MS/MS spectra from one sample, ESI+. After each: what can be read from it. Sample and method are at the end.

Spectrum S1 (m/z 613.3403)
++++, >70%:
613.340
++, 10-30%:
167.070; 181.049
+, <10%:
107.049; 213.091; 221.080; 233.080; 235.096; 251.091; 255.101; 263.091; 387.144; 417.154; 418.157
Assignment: [M+Na]+ of C26H54O14: HO-PEG13-OH, OCCOCCOCCOCCOCCOCCOCCOCCOCCOCCOCCOCCOCCO. Likely class: Organooxygen compounds. Another ion of the same compound would help confirm this. Estimated probability 0.91. Eluted at 2.5 min.
Assigned peaks: 107.049 C7H7O+; 167.070 C9H11O3+; 181.049 C9H9O4+; 213.091 C14H13O2+; 221.080 C12H13O4+; 233.080 C13H13O4+; 235.096 C13H15O4+; 251.091 C13H15O5+; 255.101 C16H15O3+; 263.091 C14H15O5+; 613.340 C26H54NaO14+ precursor

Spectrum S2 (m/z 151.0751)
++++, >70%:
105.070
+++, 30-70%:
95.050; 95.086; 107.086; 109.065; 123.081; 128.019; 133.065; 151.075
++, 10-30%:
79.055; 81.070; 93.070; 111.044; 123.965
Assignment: Composition C9H11O2+; not identified further. May be an in-source fragment. Estimated probability 1.00. Eluted at 1.4 min.
Assigned peaks: 79.055 C6H7+ (loss of C3H4O2); 81.070 C6H9+ (loss of C3H2O2); 93.070 C7H9+ (loss of C2H2O2); 95.050 C6H7O+ (loss of C3H4O); 95.086 C7H11+ (loss of C2O2); 105.070 C8H9+ (loss of CH2O2); 107.086 C8H11+ (loss of CO2); 109.065 C7H9O+ (loss of C2H2O); 111.044 C6H7O2+ (loss of C3H4); 133.065 C9H9O+ (loss of H2O); 151.075 C9H11O2+ precursor

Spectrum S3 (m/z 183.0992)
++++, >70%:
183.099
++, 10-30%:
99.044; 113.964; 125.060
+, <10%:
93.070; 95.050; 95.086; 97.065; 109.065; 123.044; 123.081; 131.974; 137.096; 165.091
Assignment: Precursor ion composition C6H11N6O+; no structure assigned. Eluted at 1.1 min.

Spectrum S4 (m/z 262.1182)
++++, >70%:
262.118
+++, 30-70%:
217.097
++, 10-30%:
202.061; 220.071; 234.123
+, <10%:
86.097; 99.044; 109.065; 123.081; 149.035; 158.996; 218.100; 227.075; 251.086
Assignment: [M+H]+ of C13H15N3O3. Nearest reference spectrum Imazapyr, CC(C)C1(C)N=C(c2ncccc2C(=O)O)NC1=O; the fit is partial, so an isomer is as likely. Eluted at 2.1 min.
Assigned peaks: 149.035 C7H5N2O2+; 202.061 C10H8N3O2+ (loss of C3H8O); 217.097 C12H13N2O2+ (loss of CH3NO); 220.071 C10H10N3O3+ (loss of C3H6); 234.123 C12H16N3O2+ (loss of CO); 262.118 C13H16N3O3+ precursor

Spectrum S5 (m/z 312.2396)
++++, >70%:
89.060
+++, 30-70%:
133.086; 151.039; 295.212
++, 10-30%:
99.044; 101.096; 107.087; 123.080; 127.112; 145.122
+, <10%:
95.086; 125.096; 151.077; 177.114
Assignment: Likely formula C14H30O6 ([M+NH4]+, ion C14H34NO6+). Estimated probability 0.94. Eluted at 3.1 min.
Ranked candidates for C14H30O6 [M+NH4]+: 2-[2-[2-[2-(2-butoxyethoxy)ethoxy]ethoxy]ethoxy]ethanol, CCCCOCCOCCOCCOCCOCCO: 0.37; none of these: 0.63
Assigned peaks: 89.060 C4H9O2+; 95.086 C7H11+; 99.044 C5H7O2+; 101.096 C6H13O+; 127.112 C8H15O+; 145.122 C8H17O2+; 295.212 C14H31O6+ (loss of NH3)

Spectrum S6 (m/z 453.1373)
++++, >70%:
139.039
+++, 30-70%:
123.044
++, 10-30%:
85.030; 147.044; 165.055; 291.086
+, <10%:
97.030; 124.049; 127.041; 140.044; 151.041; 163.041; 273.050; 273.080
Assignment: Likely formula C21H24O11 ([M+H]+, ion C21H25O11+). Estimated probability 0.98. Eluted at 1.6 min.
Ranked candidates for C21H24O11 [M+H]+: Catechin 7-O-glucopyranoside, OCC1OC(Oc2cc(O)c3c(c2)OC(c2ccc(O)c(O)c2)C(O)C3)C(O)C(O)C1O: 0.50; Catechin-5-O-glucoside, OCC1OC(Oc2cc(O)cc3c2CC(O)C(c2ccc(O)c(O)c2)O3)C(O)C(O)C1O: 0.17; Catechin 4'-O-glucopyranoside, OCC1OC(Oc2ccc(C3Oc4cc(O)cc(O)c4CC3O)cc2O)C(O)C(O)C1O: 0.07; Catechin 3'-glucoside, OCC1OC(Oc2cc(C3Oc4cc(O)cc(O)c4CC3O)ccc2O)C(O)C(O)C1O: 0.05; none of these: 0.21
Assigned peaks: 123.044 C7H7O2+; 139.039 C7H7O3+; 147.044 C9H7O2+; 165.055 C9H9O3+; 291.086 C15H15O6+

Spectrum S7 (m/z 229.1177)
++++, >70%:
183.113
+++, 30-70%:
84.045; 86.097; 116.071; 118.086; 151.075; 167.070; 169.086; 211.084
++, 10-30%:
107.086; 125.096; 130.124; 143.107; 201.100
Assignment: Likely formula C10H16N2O4 ([M+H]+, ion C10H17N2O4+). Estimated probability 0.89. Eluted at 1.0 min.
Assigned peaks: 84.045 C4H6NO+; 86.097 C5H12N+; 107.086 C8H11+; 116.071 C5H10NO2+; 118.086 C5H12NO2+; 143.107 C8H15O2+ (loss of C2H2N2O2); 151.075 C9H11O2+ (loss of CH6N2O2); 167.070 C9H11O3+ (loss of CH6N2O); 169.086 C9H13O3+ (loss of CH4N2O); 183.113 C9H15N2O2+ (loss of CH2O2); 211.084 C10H13NO4+•

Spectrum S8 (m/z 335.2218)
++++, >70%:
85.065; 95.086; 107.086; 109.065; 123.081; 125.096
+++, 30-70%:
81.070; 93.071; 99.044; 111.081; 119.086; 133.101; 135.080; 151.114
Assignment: Composition C20H31O4+; not identified further. Estimated probability 1.00. Eluted at 3.4 min.
Assigned peaks: 81.070 C6H9+; 85.065 C5H9O+; 95.086 C7H11+; 99.044 C5H7O2+; 107.086 C8H11+; 109.065 C7H9O+; 111.081 C7H11O+; 119.086 C9H11+

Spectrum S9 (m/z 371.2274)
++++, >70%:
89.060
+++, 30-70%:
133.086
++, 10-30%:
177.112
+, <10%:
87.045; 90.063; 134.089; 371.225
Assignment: Composition C16H35O9+; not identified further. Likely class: Organooxygen compounds. Estimated probability 0.99. Eluted at 2.0 min.
Assigned peaks: 87.045 C4H7O2+; 89.060 C4H9O2+; 177.112 C8H17O4+; 371.225 C16H35O9+ precursor

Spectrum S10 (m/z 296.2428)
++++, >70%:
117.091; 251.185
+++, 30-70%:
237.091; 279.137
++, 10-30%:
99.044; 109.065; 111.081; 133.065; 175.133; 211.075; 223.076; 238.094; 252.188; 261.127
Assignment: Likely formula C14H30O5 ([M+NH4]+, ion C14H34NO5+). Likely class: Organooxygen compounds. Estimated probability 0.95. Eluted at 2.5 min.
Ranked candidates for C14H30O5 [M+NH4]+: CCOCC(C)OCC(C)OCC(C)OCC(C)O: 0.12; CCOCCCOCCCOCCCOCCCO (in silico): 0.03; none of these: 0.85
Assigned peaks: 99.044 C5H7O2+; 109.065 C7H9O+; 111.081 C7H11O+; 117.091 C6H13O2+; 251.185 C12H27O5+ (loss of C2H7N)

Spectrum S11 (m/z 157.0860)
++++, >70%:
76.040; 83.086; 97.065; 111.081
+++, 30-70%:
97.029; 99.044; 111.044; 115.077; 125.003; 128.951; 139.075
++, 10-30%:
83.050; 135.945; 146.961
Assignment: Likely formula C8H12O3 ([M+H]+, ion C8H13O3+). Estimated probability 0.97. Eluted at 0.6 min.
Assigned peaks: 83.050 C5H7O+ (loss of C3H6O2); 83.086 C6H11+ (loss of C2H2O3); 97.029 C5H5O2+ (loss of C3H8O); 97.065 C6H9O+ (loss of C2H4O2); 99.044 C5H7O2+ (loss of C3H6O); 111.044 C6H7O2+ (loss of C2H6O); 111.081 C7H11O+ (loss of CH2O2); 139.075 C8H11O2+ (loss of H2O)

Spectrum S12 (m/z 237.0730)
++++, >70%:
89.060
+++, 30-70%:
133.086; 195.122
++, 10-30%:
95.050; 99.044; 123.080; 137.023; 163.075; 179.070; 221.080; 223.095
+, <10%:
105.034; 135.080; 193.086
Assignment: Composition C10H14NaO5+; not identified further. Another ion of the same compound would help confirm this. Estimated probability 0.96. Eluted at 1.2 min.
Assigned peaks: 89.060 C4H9O2+; 95.050 C6H7O+; 99.044 C5H7O2+; 105.034 C7H5O+; 137.023 C7H5O3+; 163.075 C10H11O2+ (loss of H3NaO3); 179.070 C10H11O3+ (loss of H3NaO2)

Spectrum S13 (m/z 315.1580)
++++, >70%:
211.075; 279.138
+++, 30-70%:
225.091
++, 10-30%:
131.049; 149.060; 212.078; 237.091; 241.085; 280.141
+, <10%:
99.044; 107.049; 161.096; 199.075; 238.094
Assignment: Composition C19H23O4+; not identified further. Estimated probability 1.00. Eluted at 2.4 min.
Assigned peaks: 99.044 C5H7O2+; 107.049 C7H7O+; 131.049 C9H7O+; 149.060 C9H9O2+; 161.096 C11H13O+; 199.075 C13H11O2+; 211.075 C14H11O2+; 225.091 C15H13O2+ (loss of C4H10O2); 237.091 C16H13O2+ (loss of C3H10O2); 241.085 C15H13O3+ (loss of C4H10O); 279.138 C19H19O2+ (loss of 2 H2O)

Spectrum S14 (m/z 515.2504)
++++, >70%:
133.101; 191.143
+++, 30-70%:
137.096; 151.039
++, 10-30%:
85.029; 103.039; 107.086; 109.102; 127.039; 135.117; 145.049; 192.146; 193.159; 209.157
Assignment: Likely formula C25H38O11 ([M+H]+, ion C25H39O11+). Likely class: Saccharolipids. Estimated probability 0.98. Eluted at 3.0 min.
Ranked candidates for C25H38O11 [M+H]+: CC1=CC(=O)CC(C)(C)C1C=CC(C)OC1OC(CO)C(O)C(OC(=O)CC(C)(O)CC(=O)O)C1O (in silico): 0.08; CC1=CC(=O)CC(C)(C)C1C=CC(C)OC1OC(COC(=O)CC(C)(O)CC(=O)O)C(O)C(O)C1O (in silico): 0.07; none of these: 0.85
Assigned peaks: 85.029 C4H5O2+; 103.039 C4H7O3+; 107.086 C8H11+; 109.102 C8H13+; 127.039 C6H7O3+; 135.117 C10H15+; 137.096 C9H13O+; 145.049 C6H9O4+; 151.039 C8H7O3+; 191.143 C13H19O+; 193.159 C13H21O+

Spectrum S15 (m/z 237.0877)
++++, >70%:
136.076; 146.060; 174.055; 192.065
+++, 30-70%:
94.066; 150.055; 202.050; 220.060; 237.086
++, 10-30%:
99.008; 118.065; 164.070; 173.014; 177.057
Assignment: [M+H]+ of C11H12N2O4. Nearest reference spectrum Formylkynurenine, NC(CC(=O)c1ccccc1NC=O)C(=O)O; the fit is partial, so an isomer is as likely. Eluted at 0.6 min.
Assigned peaks: 94.066 C6H8N+; 99.008 C4H3O3+; 118.065 C8H8N+; 136.076 C8H10NO+; 146.060 C9H8NO+ (loss of C2H5NO3); 150.055 C8H8NO2+ (loss of C3H5NO2); 164.070 C9H10NO2+ (loss of C2H3NO2); 174.055 C10H8NO2+ (loss of CH5NO2); 192.065 C10H10NO3+ (loss of CH3NO); 202.050 C11H8NO3+ (loss of H2O + NH3); 220.060 C11H10NO4+ (loss of NH3); 237.086 C11H13N2O4+ precursor

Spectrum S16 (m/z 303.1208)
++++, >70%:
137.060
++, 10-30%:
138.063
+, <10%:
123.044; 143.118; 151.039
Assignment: Likely formula C17H18O5 ([M+H]+, ion C17H19O5+). Estimated probability 0.97. Eluted at 1.8 min.
Assigned peaks: 137.060 C8H9O2+; 151.039 C8H7O3+

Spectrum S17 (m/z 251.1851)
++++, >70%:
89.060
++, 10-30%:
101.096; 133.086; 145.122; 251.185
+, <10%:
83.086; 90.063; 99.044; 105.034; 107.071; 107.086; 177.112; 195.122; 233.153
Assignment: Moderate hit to Tetraethyleneglycol monobutyl ether, CCCCOCCOCCOCCOCCO; C12H26O5 as [M+H]+. The formula is firmer than the structure. Eluted at 2.9 min.
Assigned peaks: 83.086 C6H11+; 89.060 C4H9O2+; 101.096 C6H13O+; 107.071 C4H11O3+; 145.122 C8H17O2+; 177.112 C8H17O4+ (loss of C4H10O); 195.122 C8H19O5+ (loss of C4H8); 251.185 C12H27O5+ precursor

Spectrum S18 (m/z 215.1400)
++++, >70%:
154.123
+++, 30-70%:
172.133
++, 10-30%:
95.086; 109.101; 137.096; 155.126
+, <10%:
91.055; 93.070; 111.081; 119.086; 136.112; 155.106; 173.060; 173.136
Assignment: Likely formula C10H18N2O3 ([M+H]+, ion C10H19N2O3+). Estimated probability 0.95. Eluted at 2.3 min.
Ranked candidates for C10H18N2O3 [M+H]+: Dethiobiotin, CC1NC(=O)NC1CCCCCC(=O)O: 0.39; 2-[1-[(carbamoylamino)methyl]cyclohexyl]acetic acid, NC(=O)NCC1(CC(=O)O)CCCCC1: 0.04; none of these: 0.57
Assigned peaks: 93.070 C7H9+; 95.086 C7H11+; 109.101 C8H13+; 119.086 C9H11+ (loss of CH8N2O3); 137.096 C9H13O+ (loss of CH6N2O2); 154.123 C9H16NO+ (loss of CH3NO2); 155.106 C9H15O2+ (loss of CH4N2O); 172.133 C9H18NO2+ (loss of HNCO)

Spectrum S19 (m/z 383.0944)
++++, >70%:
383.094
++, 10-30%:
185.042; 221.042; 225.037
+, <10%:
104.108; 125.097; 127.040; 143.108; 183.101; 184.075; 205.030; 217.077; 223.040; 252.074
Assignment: Likely formula C15H20O10 ([M+Na]+, ion C15H20NaO10+). Estimated probability 0.96. Eluted at 1.0 min.
Ranked candidates for C15H20O10 [M+Na]+: Glucosyringic acid, COc1cc(C(=O)O)cc(OC)c1OC1OC(CO)C(O)C(O)C1O: 0.06; Benzoic acid + 1O, 2MeO, O-Hex, COc1cc(C(=O)OC2OC(CO)C(O)C(O)C2O)cc(OC)c1O: 0.06; none of these: 0.88
Assigned peaks: 127.040 C6H7O3+; 143.108 C8H15O2+; 183.101 C10H15O3+; 185.042 C6H10NaO5+; 221.042 C9H10NaO5+; 225.037 C8H10NaO6+; 383.094 C15H20NaO10+ precursor

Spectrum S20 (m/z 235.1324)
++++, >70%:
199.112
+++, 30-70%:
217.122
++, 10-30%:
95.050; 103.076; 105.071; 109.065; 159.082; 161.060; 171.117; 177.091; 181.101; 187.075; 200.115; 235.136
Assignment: Composition C14H19O3+; not identified further. Estimated probability 1.00. Eluted at 2.1 min.
Assigned peaks: 95.050 C6H7O+; 103.076 C5H11O2+; 109.065 C7H9O+; 161.060 C10H9O2+ (loss of C4H10O); 171.117 C13H15+ (loss of CH2O2 + H2O); 177.091 C11H13O2+ (loss of C3H6O); 181.101 C14H13+ (loss of 3 H2O); 187.075 C12H11O2+ (loss of C2H8O); 199.112 C14H15O+ (loss of 2 H2O); 217.122 C14H17O2+ (loss of H2O)

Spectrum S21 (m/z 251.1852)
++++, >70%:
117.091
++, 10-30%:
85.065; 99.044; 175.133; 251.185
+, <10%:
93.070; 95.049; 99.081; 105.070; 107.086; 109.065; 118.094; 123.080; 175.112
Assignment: Likely formula C12H26O5 ([M+H]+, ion C12H27O5+). Likely class: Organooxygen compounds. Estimated probability 0.99. Eluted at 2.5 min.
Assigned peaks: 85.065 C5H9O+; 93.070 C7H9+; 95.049 C6H7O+; 99.044 C5H7O2+; 99.081 C6H11O+; 105.070 C8H9+; 107.086 C8H11+; 109.065 C7H9O+; 117.091 C6H13O2+; 175.133 C9H19O3+ (loss of C3H8O2); 251.185 C12H27O5+ precursor

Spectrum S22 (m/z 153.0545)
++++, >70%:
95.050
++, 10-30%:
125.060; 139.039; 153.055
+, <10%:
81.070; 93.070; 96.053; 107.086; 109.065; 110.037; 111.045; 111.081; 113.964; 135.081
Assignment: Composition C8H9O3+; not identified further. May be an in-source fragment. Estimated probability 1.00. Eluted at 1.8 min.
Assigned peaks: 81.070 C6H9+ (loss of C2O3); 95.050 C6H7O+ (loss of C2H2O2); 109.065 C7H9O+ (loss of CO2); 111.045 C6H7O2+ (loss of C2H2O); 125.060 C7H9O2+ (loss of CO); 139.039 C7H7O3+ (loss of CH2); 153.055 C8H9O3+ precursor

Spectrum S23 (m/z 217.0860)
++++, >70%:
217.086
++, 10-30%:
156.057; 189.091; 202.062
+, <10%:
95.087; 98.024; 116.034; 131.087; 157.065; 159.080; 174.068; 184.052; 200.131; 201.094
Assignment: Composition C13H13O3+; not identified further. Estimated probability 1.00. Eluted at 2.7 min.
Assigned peaks: 156.057 C11H8O+•; 157.065 C11H9O+ (loss of C2H4O2); 159.080 C11H11O+ (loss of C2H2O2); 174.068 C11H10O2+•; 184.052 C12H8O2+•; 189.091 C12H13O2+ (loss of CO); 202.062 C12H10O3+•; 217.086 C13H13O3+ precursor

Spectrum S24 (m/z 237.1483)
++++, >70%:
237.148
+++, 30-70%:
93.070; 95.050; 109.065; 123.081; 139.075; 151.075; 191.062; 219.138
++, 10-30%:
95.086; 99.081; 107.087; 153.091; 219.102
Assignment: Composition C14H21O3+; not identified further. Estimated probability 1.00. Eluted at 3.2 min.
Assigned peaks: 93.070 C7H9+; 95.050 C6H7O+; 95.086 C7H11+; 99.081 C6H11O+; 109.065 C7H9O+; 139.075 C8H11O2+ (loss of C6H10O); 151.075 C9H11O2+ (loss of C5H10O); 153.091 C9H13O2+ (loss of C5H8O); 219.138 C14H19O2+ (loss of H2O); 237.148 C14H21O3+ precursor

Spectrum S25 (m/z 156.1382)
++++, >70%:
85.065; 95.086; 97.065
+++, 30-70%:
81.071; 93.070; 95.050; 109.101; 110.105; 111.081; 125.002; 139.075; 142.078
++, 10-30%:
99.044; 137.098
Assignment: Composition C9H18NO+; not identified further. Estimated probability 1.00. Eluted at 2.9 min.
Assigned peaks: 81.071 C6H9+ (loss of C3H9NO); 85.065 C5H9O+ (loss of C4H9N); 93.070 C7H9+ (loss of C2H9NO); 95.086 C7H11+ (loss of C2H7NO); 97.065 C6H9O+ (loss of C3H9N); 109.101 C8H13+ (loss of CH5NO); 111.081 C7H11O+ (loss of C2H7N)

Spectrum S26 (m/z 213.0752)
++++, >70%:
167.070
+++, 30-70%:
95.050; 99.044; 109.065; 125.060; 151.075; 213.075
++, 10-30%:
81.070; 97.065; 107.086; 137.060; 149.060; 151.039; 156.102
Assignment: Likely formula C10H12O5 ([M+H]+, ion C10H13O5+). Estimated probability 0.84. Eluted at 0.8 min.
Assigned peaks: 81.070 C6H9+; 95.050 C6H7O+; 97.065 C6H9O+; 99.044 C5H7O2+; 107.086 C8H11+; 109.065 C7H9O+; 125.060 C7H9O2+ (loss of C3H4O3); 137.060 C8H9O2+ (loss of C2H4O3); 149.060 C9H9O2+ (loss of CH2O2 + H2O); 151.039 C8H7O3+ (loss of C2H6O2); 151.075 C9H11O2+ (loss of CH2O3); 167.070 C9H11O3+ (loss of CH2O2); 213.075 C10H13O5+ precursor

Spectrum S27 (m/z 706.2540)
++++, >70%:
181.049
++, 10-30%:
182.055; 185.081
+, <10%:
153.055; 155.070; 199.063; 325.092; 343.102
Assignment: Likely formula C30H40O18 ([M+NH4]+, ion C30H44NO18+). Likely class: Tannins. Estimated probability 1.00. Eluted at 2.4 min.
Assigned peaks: 153.055 C8H9O3+; 155.070 C8H11O3+; 181.049 C9H9O4+; 185.081 C9H13O4+; 325.092 C15H17O8+; 343.102 C15H19O9+

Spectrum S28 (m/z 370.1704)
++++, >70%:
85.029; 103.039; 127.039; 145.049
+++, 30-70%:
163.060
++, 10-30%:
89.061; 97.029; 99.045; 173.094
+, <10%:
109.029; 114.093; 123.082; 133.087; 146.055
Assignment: Likely formula C14H24O10 ([M+NH4]+, ion C14H28NO10+). Likely class: Saccharolipids. Estimated probability 0.97. Eluted at 1.2 min.
Ranked candidates for C14H24O10 [M+NH4]+: CCOC1OC(COC(=O)CC(C)(O)CC(=O)O)C(O)C(O)C1O: 0.23; CCOC1OC(CO)C(OC(=O)CC(C)(O)CC(=O)O)C(O)C1O: 0.07; none of these: 0.70
Assigned peaks: 85.029 C4H5O2+; 97.029 C5H5O2+; 103.039 C4H7O3+; 109.029 C6H5O2+; 127.039 C6H7O3+; 145.049 C6H9O4+; 163.060 C6H11O5+

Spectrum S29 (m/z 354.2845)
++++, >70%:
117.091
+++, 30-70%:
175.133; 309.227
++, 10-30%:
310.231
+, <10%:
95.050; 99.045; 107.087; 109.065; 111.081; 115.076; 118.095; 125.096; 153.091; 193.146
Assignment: Likely formula C17H36O6 ([M+NH4]+, ion C17H40NO6+). Estimated probability 0.92. Eluted at 2.9 min.
Ranked candidates for C17H36O6 [M+NH4]+: CCOCC(C)OCC(C)OCC(C)OCC(C)OCC(C)O: 0.17; CCOC(C)COC(C)COC(C)COC(C)COC(C)CO: 0.05; none of these: 0.78
Assigned peaks: 95.050 C6H7O+; 109.065 C7H9O+; 111.081 C7H11O+; 115.076 C6H11O2+; 117.091 C6H13O2+; 153.091 C9H13O2+; 175.133 C9H19O3+; 309.227 C15H33O6+ (loss of C2H7N)

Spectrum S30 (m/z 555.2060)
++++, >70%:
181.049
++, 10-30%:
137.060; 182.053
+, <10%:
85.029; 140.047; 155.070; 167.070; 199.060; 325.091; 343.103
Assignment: Likely formula C26H34O13 ([M+H]+, ion C26H35O13+). Likely class: Tannins. Estimated probability 0.99. Eluted at 2.6 min.
Ranked candidates for C26H34O13 [M+H]+: COc1cc(C(=O)OCC2OC(Oc3c(OC)cc(CCCO)cc3OC)C(O)C(O)C2O)cc(OC)c1O (in silico): 0.12; none of these: 0.88
Assigned peaks: 137.060 C8H9O2+; 181.049 C9H9O4+; 199.060 C9H11O5+; 325.091 C15H17O8+

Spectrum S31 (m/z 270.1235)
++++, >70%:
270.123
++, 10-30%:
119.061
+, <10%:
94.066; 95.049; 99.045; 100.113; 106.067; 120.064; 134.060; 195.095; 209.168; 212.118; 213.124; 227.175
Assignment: Likely formula C15H15N3O2 ([M+H]+, ion C15H16N3O2+). Estimated probability 0.94. Eluted at 1.3 min.
Assigned peaks: 94.066 C6H8N+; 95.049 C6H7O+; 119.061 C7H7N2+; 134.060 C8H8NO+; 212.118 C13H14N3+ (loss of C2H2O2); 270.123 C15H16N3O2+ precursor

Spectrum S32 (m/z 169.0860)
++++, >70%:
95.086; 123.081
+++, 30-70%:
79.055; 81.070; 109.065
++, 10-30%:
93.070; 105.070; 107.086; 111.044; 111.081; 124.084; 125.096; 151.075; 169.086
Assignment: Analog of Terrein (CCCC1CC(=O)C(=O)C1=O); mass difference +14.0157, +CH2. That gives C9H12O3 ([M+H]+). The scaffold is a hypothesis. Eluted at 2.1 min.
Assigned peaks: 79.055 C6H7+ (loss of C3H6O3); 81.070 C6H9+ (loss of C3H4O3); 93.070 C7H9+ (loss of C2H4O3); 95.086 C7H11+ (loss of C2H2O3); 105.070 C8H9+ (loss of CH2O2 + H2O); 107.086 C8H11+ (loss of CH2O3); 109.065 C7H9O+ (loss of C2H4O2); 111.044 C6H7O2+ (loss of C3H6O); 111.081 C7H11O+ (loss of C2H2O2); 151.075 C9H11O2+ (loss of H2O); 169.086 C9H13O3+ precursor

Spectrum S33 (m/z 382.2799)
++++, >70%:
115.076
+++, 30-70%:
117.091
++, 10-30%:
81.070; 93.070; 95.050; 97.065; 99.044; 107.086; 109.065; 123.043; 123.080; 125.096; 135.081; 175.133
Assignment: Likely formula C18H36O7 ([M+NH4]+, ion C18H40NO7+). Estimated probability 0.95. Eluted at 3.3 min.
Assigned peaks: 81.070 C6H9+; 93.070 C7H9+; 95.050 C6H7O+; 97.065 C6H9O+; 99.044 C5H7O2+; 107.086 C8H11+; 109.065 C7H9O+; 115.076 C6H11O2+; 117.091 C6H13O2+; 123.043 C7H7O2+; 175.133 C9H19O3+

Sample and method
Study organism: Bike
MS platform: Q Exactive
Preparation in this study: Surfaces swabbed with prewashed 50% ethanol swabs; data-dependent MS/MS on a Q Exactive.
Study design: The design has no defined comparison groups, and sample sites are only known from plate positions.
Run details: setting: bike and helmet surfaces; material: swab of bike, helmet or lock surface; extract: 50% ethanol swab
Dataset: Wide MS Course Human Habitat Group 1
